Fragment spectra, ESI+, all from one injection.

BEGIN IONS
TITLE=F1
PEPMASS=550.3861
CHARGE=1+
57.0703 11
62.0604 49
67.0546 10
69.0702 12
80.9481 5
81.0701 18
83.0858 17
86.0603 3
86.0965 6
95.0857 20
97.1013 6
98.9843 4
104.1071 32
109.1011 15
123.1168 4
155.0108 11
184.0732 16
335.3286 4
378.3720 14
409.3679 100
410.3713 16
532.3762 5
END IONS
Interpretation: Ion formula C28H57NO7P+; adduct and structure open. (p = 1.00). Observed at 5.4 min.
Annotated peaks: 57.0703 = C4H9+ | 62.0604 = C2H8NO+ | 67.0546 = C5H7+ | 69.0702 = C5H9+ | 81.0701 = C6H9+ | 83.0858 = C6H11+ | 86.0965 = C5H12N+ | 95.0857 = C7H11+ | 97.1013 = C7H13+ | 98.9843 = H4O4P+ | 104.1071 = C5H14NO+ | 109.1011 = C8H13+ | 123.1168 = C9H15+ | 155.0108 = C3H8O5P+ | 184.0732 = C5H15NO4P+ | 378.3720 = C25H48NO+ | 409.3679 = C26H49O3+ | 532.3762 = C28H55NO6P+ (H2O lost)

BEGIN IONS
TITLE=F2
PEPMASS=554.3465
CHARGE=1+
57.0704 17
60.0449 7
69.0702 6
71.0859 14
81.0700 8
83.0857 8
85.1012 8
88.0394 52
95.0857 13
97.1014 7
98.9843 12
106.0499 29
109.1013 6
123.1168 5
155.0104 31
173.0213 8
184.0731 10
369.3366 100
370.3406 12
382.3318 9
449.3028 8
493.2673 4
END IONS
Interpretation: Lipid LPS 20:0 (C26H52NO9P, [M+H]+); chains and positions are not fixed. (p = 0.95). Observed at 5.2 min.
Annotated peaks: 57.0704 = C4H9+ | 60.0449 = C2H6NO+ | 69.0702 = C5H9+ | 71.0859 = C5H11+ | 81.0700 = C6H9+ | 83.0857 = C6H11+ | 85.1012 = C6H13+ | 88.0394 = C3H6NO2+ | 95.0857 = C7H11+ | 97.1014 = C7H13+ | 98.9843 = H4O4P+ | 106.0499 = C3H8NO3+ | 109.1013 = C8H13+ | 123.1168 = C9H15+ | 155.0104 = C3H8O5P+ | 173.0213 = C3H10O6P+ | 184.0731 = C5H15NO4P+ | 369.3366 = C23H45O3+ | 382.3318 = C23H44NO3+ | 449.3028 = C23H46O6P+

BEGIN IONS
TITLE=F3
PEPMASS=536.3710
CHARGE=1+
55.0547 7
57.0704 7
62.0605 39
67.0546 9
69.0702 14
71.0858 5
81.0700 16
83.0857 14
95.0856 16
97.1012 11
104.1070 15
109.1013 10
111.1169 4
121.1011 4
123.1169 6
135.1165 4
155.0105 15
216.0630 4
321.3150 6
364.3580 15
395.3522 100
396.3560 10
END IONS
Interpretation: Level 3: LPE 22:1 | C27H54NO7P | [M+H]+. Observed at 5.2 min.
Annotated peaks: 55.0547 = C4H7+ | 57.0704 = C4H9+ | 62.0605 = C2H8NO+ | 67.0546 = C5H7+ | 69.0702 = C5H9+ | 71.0858 = C5H11+ | 81.0700 = C6H9+ | 83.0857 = C6H11+ | 95.0856 = C7H11+ | 97.1012 = C7H13+ | 109.1013 = C8H13+ | 111.1169 = C8H15+ | 121.1011 = C9H13+ | 123.1169 = C9H15+ | 155.0105 = C3H8O5P+ | 216.0630 = C5H15NO6P+ | 321.3150 = C22H41O+ | 364.3580 = C24H46NO+ | 395.3522 = C25H47O3+

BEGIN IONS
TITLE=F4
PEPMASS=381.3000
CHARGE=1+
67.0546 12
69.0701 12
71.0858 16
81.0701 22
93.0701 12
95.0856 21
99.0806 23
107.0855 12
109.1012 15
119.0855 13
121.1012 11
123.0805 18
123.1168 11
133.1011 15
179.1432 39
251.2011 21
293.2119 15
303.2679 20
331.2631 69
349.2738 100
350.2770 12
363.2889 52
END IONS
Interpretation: Ion formula C23H41O4+; adduct and structure open. (p = 0.99). Observed at 5.1 min.
Annotated peaks: 67.0546 = C5H7+ | 69.0701 = C5H9+ | 71.0858 = C5H11+ | 81.0701 = C6H9+ | 93.0701 = C7H9+ | 95.0856 = C7H11+ | 99.0806 = C6H11O+ | 107.0855 = C8H11+ | 109.1012 = C8H13+ | 119.0855 = C9H11+ | 121.1012 = C9H13+ | 123.0805 = C8H11O+ | 123.1168 = C9H15+ | 133.1011 = C10H13+ | 179.1432 = C12H19O+ | 251.2011 = C16H27O2+ | 293.2119 = C18H29O3+ (C5H12O lost) | 303.2679 = C21H35O+ (C2H6O3 lost) | 331.2631 = C22H35O2+ (CH6O2 lost) | 349.2738 = C22H37O3+ (CH4O lost) | 363.2889 = C23H39O3+ (H2O lost)

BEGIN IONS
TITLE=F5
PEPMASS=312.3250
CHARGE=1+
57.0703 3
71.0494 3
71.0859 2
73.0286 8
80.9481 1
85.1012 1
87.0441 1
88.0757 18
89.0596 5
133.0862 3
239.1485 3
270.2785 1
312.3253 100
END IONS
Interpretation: C20H42NO+; most likely C20H41NO as [M+H]+. No structure assigned. (p = 0.94). Observed at 5.9 min.
Ranked candidates for C20H41NO [M+H]+: N-hexadecylbutanamide, CCCCCCCCCCCCCCCCNC(=O)CCC, p=35% | N-hexadecyl-2-methylpropanamide, CCCCCCCCCCCCCCCCNC(=O)C(C)C, p=4% | other, p=61%
Annotated peaks: 57.0703 = C4H9+ | 71.0494 = C4H7O+ | 71.0859 = C5H11+ | 88.0757 = C4H10NO+ | 270.2785 = C17H36NO+ (C3H6 lost) | 312.3253 = C20H42NO+ (precursor)

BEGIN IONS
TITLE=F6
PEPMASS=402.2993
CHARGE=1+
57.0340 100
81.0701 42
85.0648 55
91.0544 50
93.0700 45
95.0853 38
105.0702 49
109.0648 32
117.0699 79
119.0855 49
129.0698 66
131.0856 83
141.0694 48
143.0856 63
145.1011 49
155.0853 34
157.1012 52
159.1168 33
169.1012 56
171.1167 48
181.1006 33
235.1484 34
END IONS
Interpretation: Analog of FA 22:6 amide of glycine; mass difference +16.0313, +CH4. So [M+H]+ of C25H39NO3. The formula is firmer than the structure. Observed at 5.1 min.
Annotated peaks: 81.0701 = C6H9+ | 91.0544 = C7H7+ | 93.0700 = C7H9+ | 95.0853 = C7H11+ | 105.0702 = C8H9+ | 117.0699 = C9H9+ | 119.0855 = C9H11+ | 129.0698 = C10H9+ | 131.0856 = C10H11+ | 141.0694 = C11H9+ | 143.0856 = C11H11+ | 145.1011 = C11H13+ | 155.0853 = C12H11+ | 157.1012 = C12H13+ | 159.1168 = C12H15+ | 169.1012 = C13H13+ | 171.1167 = C13H15+ | 181.1006 = C14H13+

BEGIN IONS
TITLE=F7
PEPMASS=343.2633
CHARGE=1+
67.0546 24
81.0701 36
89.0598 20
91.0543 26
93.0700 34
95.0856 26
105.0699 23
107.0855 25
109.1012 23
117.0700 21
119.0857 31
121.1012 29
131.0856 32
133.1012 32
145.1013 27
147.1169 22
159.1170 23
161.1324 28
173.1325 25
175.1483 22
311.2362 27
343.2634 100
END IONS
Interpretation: Ion formula C23H35O2+; adduct and structure open. Likely class: Fatty Acyls. (p = 1.00). Observed at 5.8 min.
Annotated peaks: 67.0546 = C5H7+ | 81.0701 = C6H9+ | 91.0543 = C7H7+ | 93.0700 = C7H9+ | 95.0856 = C7H11+ | 105.0699 = C8H9+ | 107.0855 = C8H11+ | 109.1012 = C8H13+ | 117.0700 = C9H9+ | 119.0857 = C9H11+ | 121.1012 = C9H13+ | 131.0856 = C10H11+ | 133.1012 = C10H13+ | 145.1013 = C11H13+ | 147.1169 = C11H15+ | 159.1170 = C12H15+ | 161.1324 = C12H17+ | 173.1325 = C13H17+ | 175.1483 = C13H19+ | 311.2362 = C22H31O+ (CH4O lost) | 343.2634 = C23H35O2+ (precursor)

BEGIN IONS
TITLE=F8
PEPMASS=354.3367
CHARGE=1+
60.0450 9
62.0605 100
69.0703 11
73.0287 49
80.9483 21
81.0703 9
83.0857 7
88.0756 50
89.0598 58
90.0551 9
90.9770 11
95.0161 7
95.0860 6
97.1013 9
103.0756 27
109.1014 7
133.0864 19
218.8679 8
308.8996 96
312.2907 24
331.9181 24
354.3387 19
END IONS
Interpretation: Fragments are those of a N-acylethanolamine. Mass fits NAE 20:1, C22H43NO2, as [M+H]+. Observed at 5.6 min.
Annotated peaks: 60.0450 = C2H6NO+ | 62.0605 = C2H8NO+ | 69.0703 = C5H9+ | 73.0287 = C3H5O2+ | 81.0703 = C6H9+ | 83.0857 = C6H11+ | 88.0756 = C4H10NO+ | 90.0551 = C3H8NO2+ | 95.0860 = C7H11+ | 97.1013 = C7H13+ | 103.0756 = C5H11O2+ | 109.1014 = C8H13+ | 312.2907 = C19H38NO2+ (C3H6 lost) | 354.3387 = C22H44NO2+ (precursor)

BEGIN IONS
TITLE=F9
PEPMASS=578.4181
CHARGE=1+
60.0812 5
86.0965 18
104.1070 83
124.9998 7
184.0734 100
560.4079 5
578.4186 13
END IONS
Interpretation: LPC 22:1, C30H60NO7P, [M+H]+; lysophosphatidylcholine by its class-specific fragments. Observed at 5.4 min.
Annotated peaks: 60.0812 = C3H10N+ | 86.0965 = C5H12N+ | 104.1070 = C5H14NO+ | 124.9998 = C2H6O4P+ | 184.0734 = C5H15NO4P+ | 560.4079 = C30H59NO6P+ (H2O lost) | 578.4186 = C30H61NO7P+ (precursor)

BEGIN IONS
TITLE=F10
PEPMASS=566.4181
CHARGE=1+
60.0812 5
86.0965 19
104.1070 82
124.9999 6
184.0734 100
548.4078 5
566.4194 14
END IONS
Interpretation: Fragments are those of a lysophosphatidylcholine. Mass fits LPC 21:0, C29H60NO7P, as [M+H]+. Observed at 5.5 min.
Annotated peaks: 60.0812 = C3H10N+ | 86.0965 = C5H12N+ | 104.1070 = C5H14NO+ | 124.9999 = C2H6O4P+ | 184.0734 = C5H15NO4P+ | 548.4078 = C29H59NO6P+ (H2O lost) | 566.4194 = C29H61NO7P+ (precursor)

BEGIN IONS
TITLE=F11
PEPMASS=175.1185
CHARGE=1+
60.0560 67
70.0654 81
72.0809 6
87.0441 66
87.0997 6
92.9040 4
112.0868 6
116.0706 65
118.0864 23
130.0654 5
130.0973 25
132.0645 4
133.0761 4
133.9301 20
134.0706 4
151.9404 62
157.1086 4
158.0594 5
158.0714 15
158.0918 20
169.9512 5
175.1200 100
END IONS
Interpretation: C6H15N4O2+; most likely C6H14N4O2 as [M+H]+. No structure assigned. (p = 0.96). Observed at 5.9 min.
Ranked candidates for C6H14N4O2 [M+H]+: Arginine, NC(N)=NCCCC(N)C(=O)O, p=37% | other, p=63%
Annotated peaks: 70.0654 = C4H8N+ | 72.0809 = C4H10N+ | 87.0441 = C4H7O2+ (C2H8N4 lost) | 112.0868 = C5H10N3+ (CH5NO2 lost) | 116.0706 = C5H10NO2+ (CH5N3 lost) | 118.0864 = C5H12NO2+ (CH3N3 lost) | 130.0973 = C5H12N3O+ (CH3NO lost) | 157.1086 = C6H13N4O+ (H2O lost) | 158.0918 = C6H12N3O2+ (NH3 lost) | 175.1200 = C6H15N4O2+ (precursor)

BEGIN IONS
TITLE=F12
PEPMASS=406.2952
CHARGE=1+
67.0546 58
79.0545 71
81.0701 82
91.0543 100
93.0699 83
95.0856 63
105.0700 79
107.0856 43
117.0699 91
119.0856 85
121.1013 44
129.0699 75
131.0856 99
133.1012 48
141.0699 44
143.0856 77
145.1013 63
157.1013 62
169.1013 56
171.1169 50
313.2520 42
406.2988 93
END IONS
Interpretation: Unknown. Observed at 5.1 min.

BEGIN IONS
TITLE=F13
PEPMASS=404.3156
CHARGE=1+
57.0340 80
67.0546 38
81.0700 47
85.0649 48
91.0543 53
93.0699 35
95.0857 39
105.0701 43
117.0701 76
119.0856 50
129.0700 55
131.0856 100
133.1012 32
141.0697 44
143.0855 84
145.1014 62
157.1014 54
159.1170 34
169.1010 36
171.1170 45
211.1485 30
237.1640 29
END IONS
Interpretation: Ion formula C25H42NO3+; adduct and structure open. (p = 1.00). Observed at 5.2 min.
Annotated peaks: 57.0340 = C3H5O+ | 67.0546 = C5H7+ | 81.0700 = C6H9+ | 85.0649 = C5H9O+ | 91.0543 = C7H7+ | 93.0699 = C7H9+ | 95.0857 = C7H11+ | 105.0701 = C8H9+ | 117.0701 = C9H9+ | 119.0856 = C9H11+ | 129.0700 = C10H9+ | 131.0856 = C10H11+ | 133.1012 = C10H13+ | 141.0697 = C11H9+ | 143.0855 = C11H11+ | 145.1014 = C11H13+ | 157.1014 = C12H13+ | 159.1170 = C12H15+ | 169.1010 = C13H13+ | 171.1170 = C13H15+ | 211.1485 = C16H19+

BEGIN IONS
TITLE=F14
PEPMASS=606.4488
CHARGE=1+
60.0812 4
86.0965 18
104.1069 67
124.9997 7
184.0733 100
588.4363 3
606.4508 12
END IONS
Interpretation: lysophosphatidylcholine; LPC 24:1; C32H64NO7P; [M+H]+. Double-bond position and branching are not determined. Observed at 6.0 min.
Annotated peaks: 60.0812 = C3H10N+ | 86.0965 = C5H12N+ | 104.1069 = C5H14NO+ | 124.9997 = C2H6O4P+ | 184.0733 = C5H15NO4P+ | 606.4508 = C32H65NO7P+ (precursor)

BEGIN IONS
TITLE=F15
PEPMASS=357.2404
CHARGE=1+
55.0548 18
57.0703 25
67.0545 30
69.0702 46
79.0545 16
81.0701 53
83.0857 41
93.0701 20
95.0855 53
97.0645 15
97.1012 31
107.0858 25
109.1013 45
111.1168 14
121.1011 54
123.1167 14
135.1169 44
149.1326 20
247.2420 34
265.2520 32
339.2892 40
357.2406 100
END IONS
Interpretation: Tentative composition C21H34NaO3+. Another ion of the same compound would help confirm this. (p = 0.85). Observed at 5.3 min.
Annotated peaks: 55.0548 = C4H7+ | 57.0703 = C4H9+ | 67.0545 = C5H7+ | 69.0702 = C5H9+ | 79.0545 = C6H7+ | 81.0701 = C6H9+ | 83.0857 = C6H11+ | 93.0701 = C7H9+ | 95.0855 = C7H11+ | 97.0645 = C6H9O+ | 97.1012 = C7H13+ | 107.0858 = C8H11+ | 109.1013 = C8H13+ | 111.1168 = C8H15+ | 121.1011 = C9H13+ | 123.1167 = C9H15+ | 135.1169 = C10H15+ | 149.1326 = C11H17+ | 247.2420 = C18H31+ | 265.2520 = C18H33O+ (C3HNaO2 lost) | 357.2406 = C21H34NaO3+ (precursor)

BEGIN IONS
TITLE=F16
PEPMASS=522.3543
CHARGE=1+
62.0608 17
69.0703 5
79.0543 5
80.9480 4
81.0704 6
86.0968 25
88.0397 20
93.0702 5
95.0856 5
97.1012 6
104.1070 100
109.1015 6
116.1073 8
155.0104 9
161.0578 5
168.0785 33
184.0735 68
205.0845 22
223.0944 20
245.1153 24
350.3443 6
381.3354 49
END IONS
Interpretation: Ion formula C26H53NO7P+; adduct and structure open. Likely class: Glycerophospholipids. (p = 0.99). Observed at 5.0 min.
Annotated peaks: 62.0608 = C2H8NO+ | 69.0703 = C5H9+ | 79.0543 = C6H7+ | 81.0704 = C6H9+ | 86.0968 = C5H12N+ | 88.0397 = C3H6NO2+ | 93.0702 = C7H9+ | 95.0856 = C7H11+ | 97.1012 = C7H13+ | 104.1070 = C5H14NO+ | 109.1015 = C8H13+ | 116.1073 = C6H14NO+ | 155.0104 = C3H8O5P+ | 168.0785 = C5H15NO3P+ | 184.0735 = C5H15NO4P+ | 245.1153 = C8H22O6P+ | 381.3354 = C24H45O3+

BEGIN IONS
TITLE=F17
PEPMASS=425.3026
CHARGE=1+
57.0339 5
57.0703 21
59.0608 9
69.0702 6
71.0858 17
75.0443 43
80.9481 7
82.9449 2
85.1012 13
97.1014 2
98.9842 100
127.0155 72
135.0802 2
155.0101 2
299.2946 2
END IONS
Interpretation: C21H46O6P+; most likely C21H45O6P as [M+H]+. No structure assigned. Likely class: Glycerophospholipids. (p = 0.99). Observed at 5.7 min.
Ranked candidates for C21H45O6P [M+H]+: CCCCCCCCCCCCCCCCOCC(O)COP(=O)(O)OCC (in silico), p=16% | other, p=84%
Annotated peaks: 57.0339 = C3H5O+ | 57.0703 = C4H9+ | 69.0702 = C5H9+ | 71.0858 = C5H11+ | 75.0443 = C3H7O2+ | 85.1012 = C6H13+ | 98.9842 = H4O4P+ | 127.0155 = C2H8O4P+

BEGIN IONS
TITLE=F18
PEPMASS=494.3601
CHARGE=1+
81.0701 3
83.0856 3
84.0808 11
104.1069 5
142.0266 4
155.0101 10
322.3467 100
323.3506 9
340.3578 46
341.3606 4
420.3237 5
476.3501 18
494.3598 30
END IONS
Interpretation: C25H52NO6P, seen as [M+H]+: LPE O-20:1. Observed at 5.3 min.
Annotated peaks: 155.0101 = C3H8O5P+ | 322.3467 = C22H44N+ | 340.3578 = C22H46NO+ | 420.3237 = C22H47NO4P+ (C3H6O2 lost) | 476.3501 = C25H51NO5P+ (H2O lost) | 494.3598 = C25H53NO6P+ (precursor)

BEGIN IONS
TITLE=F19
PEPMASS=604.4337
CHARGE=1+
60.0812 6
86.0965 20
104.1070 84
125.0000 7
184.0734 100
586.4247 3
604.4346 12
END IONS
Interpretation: lysophosphatidylcholine; LPC 24:2; C32H62NO7P; [M+H]+. Observed at 5.4 min.
Annotated peaks: 60.0812 = C3H10N+ | 86.0965 = C5H12N+ | 104.1070 = C5H14NO+ | 125.0000 = C2H6O4P+ | 184.0734 = C5H15NO4P+ | 604.4346 = C32H63NO7P+ (precursor)

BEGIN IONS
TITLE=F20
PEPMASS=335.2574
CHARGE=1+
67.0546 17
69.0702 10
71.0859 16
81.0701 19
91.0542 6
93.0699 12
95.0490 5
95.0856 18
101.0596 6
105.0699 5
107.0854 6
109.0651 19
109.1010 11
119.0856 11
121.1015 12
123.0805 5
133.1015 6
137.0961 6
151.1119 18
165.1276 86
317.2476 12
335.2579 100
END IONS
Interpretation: Level 3: related to FA 18:4, with +C3H6O (+58.0419 Da). That gives C21H34O3 ([M+H]+). The link is tentative. Observed at 5.3 min.
Annotated peaks: 67.0546 = C5H7+ | 69.0702 = C5H9+ | 71.0859 = C5H11+ | 81.0701 = C6H9+ | 91.0542 = C7H7+ | 93.0699 = C7H9+ | 95.0490 = C6H7O+ | 95.0856 = C7H11+ | 105.0699 = C8H9+ | 107.0854 = C8H11+ | 109.0651 = C7H9O+ | 109.1010 = C8H13+ | 119.0856 = C9H11+ | 121.1015 = C9H13+ | 123.0805 = C8H11O+ | 133.1015 = C10H13+ | 137.0961 = C9H13O+ | 151.1119 = C10H15O+ | 165.1276 = C11H17O+ | 317.2476 = C21H33O2+ (H2O lost) | 335.2579 = C21H35O3+ (precursor)

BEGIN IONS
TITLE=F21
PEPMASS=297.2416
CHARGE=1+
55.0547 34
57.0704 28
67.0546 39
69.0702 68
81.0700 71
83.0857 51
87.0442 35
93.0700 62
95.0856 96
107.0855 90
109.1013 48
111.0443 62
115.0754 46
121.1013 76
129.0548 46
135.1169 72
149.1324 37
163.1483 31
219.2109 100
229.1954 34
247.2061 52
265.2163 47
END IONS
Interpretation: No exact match. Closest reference: FA 18:1 ([M+H]+ 283.2632), shifted by +13.9793 (+O -H2). Ion C18H33O3+, neutral C18H32O3. Reads as CH2 oxidized to a carbonyl. The scaffold is a hypothesis. Observed at 5.1 min.
Annotated peaks: 55.0547 = C4H7+ | 57.0704 = C4H9+ | 67.0546 = C5H7+ | 69.0702 = C5H9+ | 81.0700 = C6H9+ | 83.0857 = C6H11+ | 93.0700 = C7H9+ | 95.0856 = C7H11+ | 107.0855 = C8H11+ | 109.1013 = C8H13+ | 111.0443 = C6H7O2+ | 121.1013 = C9H13+ | 135.1169 = C10H15+ | 149.1324 = C11H17+ | 163.1483 = C12H19+ | 219.2109 = C16H27+ (C2H6O3 lost) | 229.1954 = C17H25+ (CH8O3 lost) | 247.2061 = C17H27O+ (CH6O2 lost) | 265.2163 = C17H29O2+ (CH4O lost)

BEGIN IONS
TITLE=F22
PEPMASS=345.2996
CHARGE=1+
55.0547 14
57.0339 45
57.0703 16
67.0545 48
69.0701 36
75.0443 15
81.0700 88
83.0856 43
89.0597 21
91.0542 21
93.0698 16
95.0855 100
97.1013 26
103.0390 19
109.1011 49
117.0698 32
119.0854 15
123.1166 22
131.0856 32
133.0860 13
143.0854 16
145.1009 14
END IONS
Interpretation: C20H41O4+; most likely C20H40O4 as [M+H]+. No structure assigned. Likely class: Glycerolipids. (p = 0.91). Observed at 5.1 min.
Ranked candidates for C20H40O4 [M+H]+: 3-[(Z)-2-methoxyhexadec-4-enoxy]propane-1,2-diol, CCCCCCCCCCCC=CCC(COCC(O)CO)OC, p=24% | other, p=76%
Annotated peaks: 55.0547 = C4H7+ | 57.0339 = C3H5O+ | 57.0703 = C4H9+ | 67.0545 = C5H7+ | 69.0701 = C5H9+ | 75.0443 = C3H7O2+ | 81.0700 = C6H9+ | 83.0856 = C6H11+ | 91.0542 = C7H7+ | 93.0698 = C7H9+ | 95.0855 = C7H11+ | 97.1013 = C7H13+ | 103.0390 = C4H7O3+ | 109.1011 = C8H13+ | 117.0698 = C9H9+ | 119.0854 = C9H11+ | 123.1166 = C9H15+ | 131.0856 = C10H11+ | 145.1009 = C11H13+

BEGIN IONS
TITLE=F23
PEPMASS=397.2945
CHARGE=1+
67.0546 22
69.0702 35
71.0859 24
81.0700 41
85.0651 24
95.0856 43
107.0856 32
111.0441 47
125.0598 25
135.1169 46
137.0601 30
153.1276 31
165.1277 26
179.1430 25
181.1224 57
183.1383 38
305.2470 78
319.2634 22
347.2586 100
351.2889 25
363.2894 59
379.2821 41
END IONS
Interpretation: Ion formula C23H41O5+; adduct and structure open. (p = 1.00). Observed at 5.2 min.
Annotated peaks: 67.0546 = C5H7+ | 69.0702 = C5H9+ | 71.0859 = C5H11+ | 81.0700 = C6H9+ | 85.0651 = C5H9O+ | 95.0856 = C7H11+ | 107.0856 = C8H11+ | 111.0441 = C6H7O2+ | 125.0598 = C7H9O2+ | 135.1169 = C10H15+ | 137.0601 = C8H9O2+ | 153.1276 = C10H17O+ | 165.1277 = C11H17O+ | 179.1430 = C12H19O+ | 181.1224 = C11H17O2+ | 183.1383 = C11H19O2+ | 305.2470 = C20H33O2+ (C3H8O3 lost) | 319.2634 = C21H35O2+ (C2H6O3 lost) | 347.2586 = C22H35O3+ (CH6O2 lost) | 351.2889 = C22H39O3+ (CH2O2 lost)

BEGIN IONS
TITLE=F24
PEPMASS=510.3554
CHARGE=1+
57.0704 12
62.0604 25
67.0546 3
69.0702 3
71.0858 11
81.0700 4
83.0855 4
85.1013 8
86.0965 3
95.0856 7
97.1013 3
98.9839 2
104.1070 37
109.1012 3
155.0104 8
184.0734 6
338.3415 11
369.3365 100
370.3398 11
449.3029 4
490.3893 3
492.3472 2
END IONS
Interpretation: Ion formula C25H53NO7P+; adduct and structure open. Likely class: Glycerophospholipids. (p = 1.00). Observed at 5.1 min.
Annotated peaks: 57.0704 = C4H9+ | 62.0604 = C2H8NO+ | 71.0858 = C5H11+ | 85.1013 = C6H13+ | 95.0856 = C7H11+ | 104.1070 = C5H14NO+ | 155.0104 = C3H8O5P+ | 184.0734 = C5H15NO4P+ | 338.3415 = C22H44NO+ | 369.3365 = C23H45O3+ | 449.3029 = C23H46O6P+ (C2H7NO lost)

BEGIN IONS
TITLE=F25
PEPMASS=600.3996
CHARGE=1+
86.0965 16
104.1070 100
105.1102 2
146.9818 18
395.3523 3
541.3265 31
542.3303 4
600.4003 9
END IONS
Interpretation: Ion formula C30H60NNaO7P+; adduct and structure open. (p = 0.98). Observed at 5.3 min.
Annotated peaks: 86.0965 = C5H12N+ | 104.1070 = C5H14NO+ | 146.9818 = C2H5NaO4P+ | 541.3265 = C27H51NaO7P+ (C3H9N lost) | 600.4003 = C30H60NNaO7P+ (precursor)

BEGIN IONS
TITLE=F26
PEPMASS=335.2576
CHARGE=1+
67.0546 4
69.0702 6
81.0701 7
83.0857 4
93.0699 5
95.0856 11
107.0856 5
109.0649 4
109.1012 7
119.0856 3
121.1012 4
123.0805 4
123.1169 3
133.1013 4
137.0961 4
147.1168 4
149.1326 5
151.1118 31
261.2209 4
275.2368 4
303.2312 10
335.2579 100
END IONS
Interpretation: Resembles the [M+H-H2O]+ spectrum of FA 18:3;O (m/z 277.2162); the precursor differs by +C3H6O. Ion formula C21H35O3+. Treat the relationship as a lead only. Observed at 5.7 min.
Annotated peaks: 67.0546 = C5H7+ | 69.0702 = C5H9+ | 81.0701 = C6H9+ | 83.0857 = C6H11+ | 93.0699 = C7H9+ | 95.0856 = C7H11+ | 107.0856 = C8H11+ | 109.0649 = C7H9O+ | 109.1012 = C8H13+ | 119.0856 = C9H11+ | 121.1012 = C9H13+ | 123.0805 = C8H11O+ | 123.1169 = C9H15+ | 133.1013 = C10H13+ | 137.0961 = C9H13O+ | 147.1168 = C11H15+ | 149.1326 = C11H17+ | 151.1118 = C10H15O+ | 335.2579 = C21H35O3+ (precursor)

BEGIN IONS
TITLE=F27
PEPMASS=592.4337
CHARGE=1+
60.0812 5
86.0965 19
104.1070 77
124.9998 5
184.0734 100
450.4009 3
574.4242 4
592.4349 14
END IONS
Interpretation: lysophosphatidylcholine; LPC 23:1; C31H62NO7P; [M+H]+. Observed at 5.7 min.
Annotated peaks: 60.0812 = C3H10N+ | 86.0965 = C5H12N+ | 104.1070 = C5H14NO+ | 124.9998 = C2H6O4P+ | 184.0734 = C5H15NO4P+ | 574.4242 = C31H61NO6P+ (H2O lost) | 592.4349 = C31H63NO7P+ (precursor)

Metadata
Source given for the study: environmental samples
MS platform: Q Exactive
Study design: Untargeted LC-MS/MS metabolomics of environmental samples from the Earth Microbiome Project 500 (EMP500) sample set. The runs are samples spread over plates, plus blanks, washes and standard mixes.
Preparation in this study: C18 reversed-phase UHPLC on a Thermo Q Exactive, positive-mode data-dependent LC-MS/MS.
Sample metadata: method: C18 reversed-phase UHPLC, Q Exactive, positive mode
Title: EMP 500 Metabolomics
Keywords: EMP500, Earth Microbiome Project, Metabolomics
